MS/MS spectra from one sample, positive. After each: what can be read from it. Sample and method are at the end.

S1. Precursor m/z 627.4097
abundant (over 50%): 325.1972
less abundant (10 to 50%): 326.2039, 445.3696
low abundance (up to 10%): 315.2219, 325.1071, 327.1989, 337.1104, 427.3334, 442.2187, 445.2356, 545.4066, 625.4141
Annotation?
Ion C32H60NaO10+, likely [2M+Na]+ of C16H30O5; structure open. This ion alone may not settle the call. tR 6.8 min.

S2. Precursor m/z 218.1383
abundant (over 50%): 183.1017 [C10H15O3+]
less abundant (10 to 50%): 105.0350 [C7H5O+], 109.0961, 144.0807, 165.0855, 201.1092
low abundance (up to 10%): 99.0486, 109.0590, 119.0825, 139.0220, 155.1069 [C9H15O2+], 163.0727, 178.9905, 181.0871, 184.0945, 185.1206, 196.9993, 202.1154, 215.0111, 215.0448
What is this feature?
Ion formula C10H20NO4+; adduct and structure open. tR 1.9 min.

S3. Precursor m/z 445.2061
abundant (over 50%): 265.1432 [C15H21O4+]
less abundant (10 to 50%): 233.0786 [C13H13O4+], 247.1312 [C15H19O3+], 261.1127, 265.0824, 266.1483
low abundance (up to 10%): 85.0318, 93.0772, 103.0162, 145.0504 [C6H9O4+], 156.1129, 200.1432, 232.0971, 237.1176, 245.0702, 248.0980, 255.0671, 261.0720, 263.1571, 283.1458, 305.0750, 313.0122, 345.1270, 409.9845, 425.1961, 443.1427, 443.1849, 443.2382
Annotation?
Ion formula C21H33O10+; adduct and structure open. tR 2.5 min.
Structure candidates for C21H32O10 [M+H]+, most likely first: dihydrophaseic acid 4-O-glucoside, CC(C=CC1(O)C2(C)COC1(C)CC(OC1OC(CO)C(O)C(O)C1O)C2)=CC(=O)O (10%) | none of these (90%)

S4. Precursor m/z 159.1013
abundant (over 50%): 97.0632 [C6H9O+], 113.0953 [C7H13O+]
less abundant (10 to 50%): 97.0066, 106.9884, 114.1098, 141.0340, 141.0649, 141.0922 [C8H13O2+], 142.0877
Best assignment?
Ion C8H15O3+, likely [M+H]+ of C8H14O3; structure open. tR 1.6 min.
Structure candidates for C8H14O3 [M+H]+, most likely first: Isobutyric anhydride, CC(C)C(=O)OC(=O)C(C)C (13%) | none of these (87%)

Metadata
Source: Homo sapiens
Instrument: maXis
Method: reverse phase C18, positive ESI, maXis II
Treatment: decomposition of donor body outdoors
Material: skin swab
Extract: 80% methanol
Clinical group: deceased
Title: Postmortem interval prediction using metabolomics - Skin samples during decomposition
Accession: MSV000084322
